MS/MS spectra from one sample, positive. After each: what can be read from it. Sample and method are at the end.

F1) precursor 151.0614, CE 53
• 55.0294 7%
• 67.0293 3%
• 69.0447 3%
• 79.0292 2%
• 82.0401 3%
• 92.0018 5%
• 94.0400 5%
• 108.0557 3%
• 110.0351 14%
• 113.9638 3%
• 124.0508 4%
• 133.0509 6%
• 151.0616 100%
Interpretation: Ion formula C6H7N4O+; adduct and structure open. (p = 1.00). Retention time: 314 s.
Annotated peaks: 151.0616 C6H7N4O+ (precursor); 133.0509 C6H5N4+ (loss of H2O); 124.0508 C5H6N3O+ (loss of HCN); 110.0351 C4H4N3O+ (loss of C2H3N); 108.0557 C5H6N3+ (loss of HNCO); 94.0400 C4H4N3+ (loss of C2H3NO); 82.0401 C3H4N3+ (loss of C3H3NO); 79.0292 C4H3N2+ (loss of C2H4N2O); 69.0447 C3H5N2+ (loss of C3H2N2O); 67.0293 C3H3N2+ (loss of C3H4N2O); 55.0294 C2H3N2+ (loss of C4H4N2O)

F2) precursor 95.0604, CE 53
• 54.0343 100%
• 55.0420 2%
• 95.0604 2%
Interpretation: Ion formula C5H7N2+; adduct and structure open. (p = 0.97). Retention time: 324 s.
Annotated peaks: 95.0604 C5H7N2+ (precursor); 54.0343 C3H4N+ (loss of C2H3N)

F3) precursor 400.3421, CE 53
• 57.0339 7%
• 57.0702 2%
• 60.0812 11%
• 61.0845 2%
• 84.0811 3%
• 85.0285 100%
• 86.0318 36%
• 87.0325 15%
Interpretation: Ion formula C23H46NO4+; adduct and structure open. Class: Fatty Acyls. (p = 1.00). Retention time: 315 s.
Annotated peaks: 85.0285 C4H5O2+; 60.0812 C3H10N+; 57.0339 C3H5O+

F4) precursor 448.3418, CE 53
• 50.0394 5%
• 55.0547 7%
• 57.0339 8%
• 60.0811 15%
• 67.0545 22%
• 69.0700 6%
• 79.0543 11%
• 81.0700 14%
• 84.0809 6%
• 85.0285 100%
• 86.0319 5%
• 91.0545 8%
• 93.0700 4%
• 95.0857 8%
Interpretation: Ion formula C27H46NO4+; adduct and structure open. Class: Fatty Acyls. (p = 1.00). Retention time: 309 s.
Annotated peaks: 95.0857 C7H11+; 93.0700 C7H9+; 91.0545 C7H7+; 85.0285 C4H5O2+; 84.0809 C5H10N+; 81.0700 C6H9+; 79.0543 C6H7+; 69.0700 C5H9+; 67.0545 C5H7+; 60.0811 C3H10N+; 57.0339 C3H5O+; 55.0547 C4H7+

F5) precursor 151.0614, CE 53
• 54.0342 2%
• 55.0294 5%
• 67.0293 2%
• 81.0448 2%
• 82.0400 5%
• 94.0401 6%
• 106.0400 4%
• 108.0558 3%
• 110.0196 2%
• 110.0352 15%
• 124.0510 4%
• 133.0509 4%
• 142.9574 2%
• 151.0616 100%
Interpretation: Ion formula C6H7N4O+; adduct and structure open. Class: Imidazopyrimidines. (p = 1.00). Retention time: 288 s.
Annotated peaks: 151.0616 C6H7N4O+ (precursor); 133.0509 C6H5N4+ (loss of H2O); 124.0510 C5H6N3O+ (loss of HCN); 110.0352 C4H4N3O+ (loss of C2H3N); 108.0558 C5H6N3+ (loss of HNCO); 106.0400 C5H4N3+ (loss of CH3NO); 94.0401 C4H4N3+ (loss of C2H3NO); 82.0400 C3H4N3+ (loss of C3H3NO); 81.0448 C4H5N2+ (loss of C2H2N2O); 67.0293 C3H3N2+ (loss of C3H4N2O); 55.0294 C2H3N2+ (loss of C4H4N2O); 54.0342 C3H4N+ (loss of C3H3N3O)

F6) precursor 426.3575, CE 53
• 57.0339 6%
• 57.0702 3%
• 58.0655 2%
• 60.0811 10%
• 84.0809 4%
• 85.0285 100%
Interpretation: Ion formula C25H48NO4+; adduct and structure open. Class: Fatty Acyls. (p = 1.00). Retention time: 305 s.
Annotated peaks: 85.0285 C4H5O2+; 84.0809 C5H10N+; 60.0811 C3H10N+; 57.0339 C3H5O+

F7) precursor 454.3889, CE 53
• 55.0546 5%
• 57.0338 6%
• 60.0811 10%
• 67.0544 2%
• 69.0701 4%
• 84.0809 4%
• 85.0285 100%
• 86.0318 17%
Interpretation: Ion formula C27H52NO4+; adduct and structure open. Class: Fatty Acyls. (p = 1.00). Retention time: 305 s.
Annotated peaks: 85.0285 C4H5O2+; 84.0809 C5H10N+; 60.0811 C3H10N+; 57.0338 C3H5O+; 55.0546 C4H7+

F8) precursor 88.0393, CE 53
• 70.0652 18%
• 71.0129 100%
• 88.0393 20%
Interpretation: Ion formula C3H6NO2+; adduct and structure open. (p = 1.00). Retention time: 302 s.
Annotated peaks: 88.0393 C3H6NO2+ (precursor); 71.0129 C3H3O2+ (loss of NH3)

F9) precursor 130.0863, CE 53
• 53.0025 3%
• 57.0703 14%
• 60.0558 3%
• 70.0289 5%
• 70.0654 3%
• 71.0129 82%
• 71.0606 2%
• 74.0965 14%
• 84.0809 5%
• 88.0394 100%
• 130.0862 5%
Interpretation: Ion C6H12NO2+, likely [M+H]+ of C6H11NO2; structure open. (p = 0.95). Retention time: 305 s.
Ranked candidates for C6H11NO2 [M+H]+: CC(C)NC(=O)C=CO (in silico), p=0.09; 3-propoxyprop-2-enamide, CCCOC=CC(N)=O, p=0.03; 3-hydroxy-N-propylprop-2-enamide, CCCNC(=O)C=CO, p=0.03; not listed, p=0.85
Annotated peaks: 130.0862 C6H12NO2+ (precursor); 88.0394 C3H6NO2+ (loss of C3H6); 84.0809 C5H10N+ (loss of CH2O2); 74.0965 C4H12N+ (loss of C2O2); 71.0129 C3H3O2+ (loss of C3H9N); 70.0289 C3H4NO+ (loss of C3H8O); 57.0703 C4H9+ (loss of C2H3NO2)

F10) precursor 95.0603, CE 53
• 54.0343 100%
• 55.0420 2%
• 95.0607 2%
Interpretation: Ion formula C5H7N2+; adduct and structure open. (p = 1.00). Retention time: 301 s.
Annotated peaks: 95.0607 C5H7N2+ (precursor); 54.0343 C3H4N+ (loss of C2H3N)

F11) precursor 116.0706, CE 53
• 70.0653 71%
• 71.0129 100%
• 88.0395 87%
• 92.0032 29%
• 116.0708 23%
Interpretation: Ion C5H10NO2+, likely [M+H]+ of C5H9NO2; structure open. (p = 0.96). Retention time: 331 s.
Annotated peaks: 116.0708 C5H10NO2+ (precursor); 88.0395 C3H6NO2+ (loss of C2H4); 71.0129 C3H3O2+ (loss of C2H7N); 70.0653 C4H8N+ (loss of CH2O2)

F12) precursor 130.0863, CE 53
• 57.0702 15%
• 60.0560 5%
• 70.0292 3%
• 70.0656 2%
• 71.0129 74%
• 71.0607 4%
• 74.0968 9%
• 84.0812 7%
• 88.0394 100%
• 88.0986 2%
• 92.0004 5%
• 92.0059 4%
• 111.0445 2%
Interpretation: Ion C6H12NO2+, likely [M+H]+ of C6H11NO2; structure open. (p = 0.94). Retention time: 328 s.
Ranked candidates for C6H11NO2 [M+H]+: CC(C)NC(=O)C=CO (in silico), p=0.09; 3-propoxyprop-2-enamide, CCCOC=CC(N)=O, p=0.03; 3-hydroxy-N-propylprop-2-enamide, CCCNC(=O)C=CO, p=0.03; not listed, p=0.85
Annotated peaks: 88.0394 C3H6NO2+ (loss of C3H6); 84.0812 C5H10N+ (loss of CH2O2); 74.0968 C4H12N+ (loss of C2O2); 71.0129 C3H3O2+ (loss of C3H9N); 57.0702 C4H9+ (loss of C2H3NO2)

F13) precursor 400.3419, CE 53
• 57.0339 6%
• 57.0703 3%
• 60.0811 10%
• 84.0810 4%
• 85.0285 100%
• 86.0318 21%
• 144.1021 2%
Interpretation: Ion formula C23H46NO4+; adduct and structure open. Class: Fatty Acyls. (p = 1.00). Retention time: 311 s.
Annotated peaks: 85.0285 C4H5O2+; 60.0811 C3H10N+; 57.0339 C3H5O+

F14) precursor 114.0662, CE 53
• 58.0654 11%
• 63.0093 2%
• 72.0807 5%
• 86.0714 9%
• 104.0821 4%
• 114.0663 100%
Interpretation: Ion C4H8N3O+, likely [M+H]+ of C4H7N3O; structure open. (p = 0.92). Retention time: 324 s.
Ranked candidates for C4H7N3O [M+H]+: Creatinine, CN1CC(=O)NC1=N, p=0.40; not listed, p=0.60
Annotated peaks: 114.0663 C4H8N3O+ (precursor); 86.0714 C3H8N3+ (loss of CO); 58.0654 C3H8N+ (loss of CN2O)

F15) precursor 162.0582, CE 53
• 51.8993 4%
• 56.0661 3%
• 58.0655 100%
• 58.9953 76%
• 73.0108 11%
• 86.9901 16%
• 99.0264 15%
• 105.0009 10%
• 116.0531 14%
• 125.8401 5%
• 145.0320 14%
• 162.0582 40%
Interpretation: Ion C6H12NO2S+, likely [M+H]+ of C6H11NO2S; structure open. Class: Carboxylic acids and derivatives. (p = 1.00). Retention time: 298 s.
Ranked candidates for C6H11NO2S [M+H]+: CC1(C)NC(C(=O)O)CS1, p=0.29; 2-ethyl-1,3-thiazolidine-4-carboxylic acid, CCC1NC(C(=O)O)CS1, p=0.24; 6-methylthiomorpholine-3-carboxylic acid, CC1CNC(C(=O)O)CS1, p=0.04; not listed, p=0.43
Annotated peaks: 162.0582 C6H12NO2S+ (precursor); 145.0320 C6H9O2S+ (loss of NH3); 116.0531 C5H10NS+ (loss of CH2O2); 105.0009 C3H5O2S+ (loss of C3H7N); 99.0264 C5H7S+ (loss of CH5NO2); 86.9901 C3H3OS+ (loss of C3H9NO); 73.0108 C3H5S+ (loss of C3H7NO2); 58.9953 C2H3S+ (loss of C4H9NO2); 58.0655 C3H8N+ (loss of C3H4O2S)

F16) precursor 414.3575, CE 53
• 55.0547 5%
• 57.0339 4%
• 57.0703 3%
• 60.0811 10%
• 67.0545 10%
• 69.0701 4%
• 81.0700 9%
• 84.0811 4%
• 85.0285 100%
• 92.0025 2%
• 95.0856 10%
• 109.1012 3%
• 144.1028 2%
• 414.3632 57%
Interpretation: No annotation. Retention time: 312 s.

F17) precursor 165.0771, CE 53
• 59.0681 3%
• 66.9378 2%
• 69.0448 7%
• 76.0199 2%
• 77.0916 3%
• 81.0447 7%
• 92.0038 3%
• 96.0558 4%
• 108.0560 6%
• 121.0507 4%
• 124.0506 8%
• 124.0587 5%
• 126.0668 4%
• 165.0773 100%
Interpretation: Ion formula C7H9N4O+; adduct and structure open. (p = 1.00). Retention time: 295 s.
Annotated peaks: 165.0773 C7H9N4O+ (precursor); 126.0668 C5H8N3O+ (loss of C2HN); 124.0506 C5H6N3O+ (loss of C2H3N); 121.0507 C5H5N4+ (loss of C2H4O); 108.0560 C5H6N3+ (loss of C2H3NO); 96.0558 C4H6N3+ (loss of C3H3NO); 81.0447 C4H5N2+ (loss of C3H4N2O); 69.0448 C3H5N2+ (loss of C4H4N2O)

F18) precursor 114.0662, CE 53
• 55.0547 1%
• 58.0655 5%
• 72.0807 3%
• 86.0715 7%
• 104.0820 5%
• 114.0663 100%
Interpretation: Ion C4H8N3O+, likely [M+H]+ of C4H7N3O; structure open. (p = 0.91). Retention time: 301 s.
Ranked candidates for C4H7N3O [M+H]+: Creatinine, CN1CC(=O)NC1=N, p=0.27; not listed, p=0.73
Annotated peaks: 114.0663 C4H8N3O+ (precursor); 86.0715 C3H8N3+ (loss of CO); 58.0655 C3H8N+ (loss of CN2O)

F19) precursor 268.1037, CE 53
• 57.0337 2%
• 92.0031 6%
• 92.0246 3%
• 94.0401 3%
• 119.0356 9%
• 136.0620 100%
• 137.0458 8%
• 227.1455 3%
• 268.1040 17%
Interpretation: Neutral formula C10H13N5O4 ([M+H]+); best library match Adenosine, SMILES Nc1ncnc2c1ncn2C1OC(CO)C(O)C1O. Stereochemistry is not determined. Compound class: Purine nucleosides. Retention time: 298 s.
Annotated peaks: 268.1040 C10H14N5O4+ (precursor); 137.0458 C5H5N4O+ (loss of C5H9NO3); 136.0620 C5H6N5+ protonated adenine; 119.0356 C5H3N4+ (loss of C5H11NO4); 94.0401 C4H4N3+ (loss of C6H10N2O4); 92.0246 C4H2N3+ (loss of C6H12N2O4); 57.0337 C3H5O+

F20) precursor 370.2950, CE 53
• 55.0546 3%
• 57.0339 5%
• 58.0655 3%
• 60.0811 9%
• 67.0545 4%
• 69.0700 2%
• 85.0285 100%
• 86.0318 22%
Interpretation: Ion formula C21H40NO4+; adduct and structure open. Class: Fatty Acyls. (p = 1.00). Retention time: 315 s.
Annotated peaks: 85.0285 C4H5O2+; 60.0811 C3H10N+; 57.0339 C3H5O+

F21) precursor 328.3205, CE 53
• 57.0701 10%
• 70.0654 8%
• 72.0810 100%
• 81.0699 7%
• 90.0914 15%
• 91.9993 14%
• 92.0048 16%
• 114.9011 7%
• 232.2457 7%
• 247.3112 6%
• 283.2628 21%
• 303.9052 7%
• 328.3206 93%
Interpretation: Ion C20H42NO2+, likely [M+H]+ of C20H41NO2; structure open. Class: Fatty Acyls. (p = 0.96). Retention time: 292 s.
Ranked candidates for C20H41NO2 [M+H]+: 2-(dimethylamino)ethyl hexadecanoate, CCCCCCCCCCCCCCCC(=O)OCCN(C)C, p=0.16; 1-(dimethylamino)ethyl hexadecanoate, CCCCCCCCCCCCCCCC(=O)OC(C)N(C)C, p=0.09; not listed, p=0.75
Annotated peaks: 328.3206 C20H42NO2+ (precursor); 283.2628 C18H35O2+ (loss of C2H7N); 90.0914 C4H12NO+; 81.0699 C6H9+; 72.0810 C4H10N+; 70.0654 C4H8N+; 57.0701 C4H9+

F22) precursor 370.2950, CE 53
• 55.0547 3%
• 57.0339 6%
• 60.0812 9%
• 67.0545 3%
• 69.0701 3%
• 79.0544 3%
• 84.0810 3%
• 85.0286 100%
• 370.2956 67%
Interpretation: Lipid: CAR 14:1 (C21H39NO4, [M+H]+). Retention time: 315 s.
Annotated peaks: 370.2956 C21H40NO4+ (precursor); 85.0286 C4H5O2+; 60.0812 C3H10N+; 57.0339 C3H5O+

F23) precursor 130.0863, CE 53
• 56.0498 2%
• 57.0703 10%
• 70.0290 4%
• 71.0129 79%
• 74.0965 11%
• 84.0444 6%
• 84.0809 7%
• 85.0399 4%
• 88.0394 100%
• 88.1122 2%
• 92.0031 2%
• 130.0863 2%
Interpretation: Ion C6H12NO2+, likely [M+H]+ of C6H11NO2; structure open. (p = 0.95). Retention time: 281 s.
Ranked candidates for C6H11NO2 [M+H]+: CC(C)NC(=O)C=CO (in silico), p=0.09; 3-propoxyprop-2-enamide, CCCOC=CC(N)=O, p=0.03; 3-hydroxy-N-propylprop-2-enamide, CCCNC(=O)C=CO, p=0.03; not listed, p=0.85
Annotated peaks: 130.0863 C6H12NO2+ (precursor); 88.0394 C3H6NO2+ (loss of C3H6); 84.0809 C5H10N+ (loss of CH2O2); 84.0444 C4H6NO+ (loss of C2H6O); 74.0965 C4H12N+ (loss of C2O2); 71.0129 C3H3O2+ (loss of C3H9N); 57.0703 C4H9+ (loss of C2H3NO2)

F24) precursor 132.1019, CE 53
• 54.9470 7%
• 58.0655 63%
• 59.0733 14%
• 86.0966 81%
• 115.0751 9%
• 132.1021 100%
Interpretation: Ion C6H14NO2+, likely [M+H]+ of C6H13NO2; structure open. Class: Carboxylic acids and derivatives. (p = 0.85). Retention time: 328 s.
Ranked candidates for C6H13NO2 [M+H]+: Isoleucine, CCC(C)C(N)C(=O)O, p=0.27; 2-[ethyl(methyl)amino]propanoic acid, CCN(C)C(C)C(=O)O, p=0.04; not listed, p=0.69
Annotated peaks: 132.1021 C6H14NO2+ (precursor); 115.0751 C6H11O2+ (loss of NH3); 86.0966 C5H12N+ (loss of CH2O2); 58.0655 C3H8N+ (loss of C3H6O2)

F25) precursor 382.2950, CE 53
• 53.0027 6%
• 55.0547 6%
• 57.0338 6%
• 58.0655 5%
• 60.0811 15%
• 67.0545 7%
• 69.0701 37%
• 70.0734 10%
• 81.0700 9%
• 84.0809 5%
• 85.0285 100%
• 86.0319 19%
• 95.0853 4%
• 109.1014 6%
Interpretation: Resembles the [M+H]+ spectrum of CAR 18:2 (m/z 424.3421); the precursor differs by -C3H6. So [M+H]+ of C22H39NO4. The formula is firmer than the structure. Retention time: 317 s.
Annotated peaks: 109.1014 C8H13+; 95.0853 C7H11+; 85.0285 C4H5O2+; 81.0700 C6H9+; 69.0701 C5H9+; 67.0545 C5H7+; 60.0811 C3H10N+; 57.0338 C3H5O+; 55.0547 C4H7+

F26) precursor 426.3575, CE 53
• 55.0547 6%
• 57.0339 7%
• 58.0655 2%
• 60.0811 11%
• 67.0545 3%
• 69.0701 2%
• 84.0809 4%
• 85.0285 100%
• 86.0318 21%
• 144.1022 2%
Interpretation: Ion formula C25H48NO4+; adduct and structure open. Class: Fatty Acyls. (p = 1.00). Retention time: 305 s.
Annotated peaks: 85.0285 C4H5O2+; 84.0809 C5H10N+; 60.0811 C3H10N+; 57.0339 C3H5O+; 55.0547 C4H7+

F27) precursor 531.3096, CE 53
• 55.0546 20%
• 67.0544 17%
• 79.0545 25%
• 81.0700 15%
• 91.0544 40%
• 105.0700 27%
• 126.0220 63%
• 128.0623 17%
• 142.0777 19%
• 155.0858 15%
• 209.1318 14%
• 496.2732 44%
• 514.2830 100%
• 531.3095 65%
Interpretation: Ion C26H47N2O7S+; neutral C26H43NO7S, RDBE 6; structure open. Retention time: 285 s.
Annotated peaks: 531.3095 C26H47N2O7S+ (precursor); 514.2830 C26H44NO7S+ (loss of NH3); 496.2732 C26H42NO6S+ (loss of H2O + NH3); 155.0858 C12H11+; 142.0777 C11H10+•; 128.0623 C10H8+•; 126.0220 C2H8NO3S+; 105.0700 C8H9+; 91.0544 C7H7+; 81.0700 C6H9+; 79.0545 C6H7+; 67.0544 C5H7+; 55.0546 C4H7+

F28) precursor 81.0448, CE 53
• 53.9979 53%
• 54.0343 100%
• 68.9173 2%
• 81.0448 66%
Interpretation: Ion C4H5N2+, likely [M+H]+ of C4H4N2; structure open. (p = 0.91). Retention time: 321 s.
Ranked candidates for C4H4N2 [M+H]+: Pyrimidine, c1cncnc1, p=0.30; Pyrazine, c1cnccn1, p=0.15; Pyridazine, c1ccnnc1, p=0.07; not listed, p=0.48
Annotated peaks: 81.0448 C4H5N2+ (precursor); 54.0343 C3H4N+ (loss of HCN)

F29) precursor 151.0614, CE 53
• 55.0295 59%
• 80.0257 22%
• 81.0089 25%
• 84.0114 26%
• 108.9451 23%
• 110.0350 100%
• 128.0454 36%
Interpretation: Ion formula C6H7N4O+; adduct and structure open. Class: Imidazopyrimidines. (p = 0.99). Retention time: 299 s.
Annotated peaks: 110.0350 C4H4N3O+ (loss of C2H3N); 81.0089 C3HN2O+ (loss of C3H6N2); 55.0295 C2H3N2+ (loss of C4H4N2O)

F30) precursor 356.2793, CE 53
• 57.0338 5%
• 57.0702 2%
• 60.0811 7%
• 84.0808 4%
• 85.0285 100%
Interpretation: Ion formula C20H38NO4+; adduct and structure open. (p = 1.00). Retention time: 321 s.
Annotated peaks: 85.0285 C4H5O2+; 84.0808 C5H10N+; 60.0811 C3H10N+; 57.0338 C3H5O+

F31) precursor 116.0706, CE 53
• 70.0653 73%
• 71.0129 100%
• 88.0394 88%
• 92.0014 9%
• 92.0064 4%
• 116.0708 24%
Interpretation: Ion C5H10NO2+, likely [M+H]+ of C5H9NO2; structure open. (p = 0.97). Retention time: 298 s.
Annotated peaks: 116.0708 C5H10NO2+ (precursor); 88.0394 C3H6NO2+ (loss of C2H4); 71.0129 C3H3O2+ (loss of C2H7N); 70.0653 C4H8N+ (loss of CH2O2)

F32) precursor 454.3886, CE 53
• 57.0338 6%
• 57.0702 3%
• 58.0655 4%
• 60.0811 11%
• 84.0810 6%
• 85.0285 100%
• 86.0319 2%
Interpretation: Ion formula C27H52NO4+; adduct and structure open. Class: Fatty Acyls. (p = 1.00). Retention time: 302 s.
Annotated peaks: 85.0285 C4H5O2+; 84.0810 C5H10N+; 60.0811 C3H10N+; 57.0338 C3H5O+

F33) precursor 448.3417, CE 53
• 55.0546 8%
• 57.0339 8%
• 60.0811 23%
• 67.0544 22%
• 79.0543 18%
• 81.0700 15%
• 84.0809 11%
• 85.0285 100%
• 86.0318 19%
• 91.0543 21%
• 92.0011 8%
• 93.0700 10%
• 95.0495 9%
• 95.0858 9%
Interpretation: Tentative: CAR 20:4 (C27H45NO4, [M+H]+). Retention time: 302 s.
Annotated peaks: 95.0858 C7H11+; 93.0700 C7H9+; 91.0543 C7H7+; 85.0285 C4H5O2+; 84.0809 C5H10N+; 81.0700 C6H9+; 79.0543 C6H7+; 67.0544 C5H7+; 60.0811 C3H10N+; 57.0339 C3H5O+; 55.0546 C4H7+

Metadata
Sample origin: Mus musculus
MS platform: Thermo Q Exactive Orbitrap
Material: duodenum intestinal content
Treatment: intracerebroventricular leptin
Time: 4 h after injection
Dose: 3 µg per mouse
Sample metadata: treatment group: Leptin; chromatography: HILIC; Merck SeQuant ZIC-HILIC (150 x 2.1 mm, 5 µm)
Dataset: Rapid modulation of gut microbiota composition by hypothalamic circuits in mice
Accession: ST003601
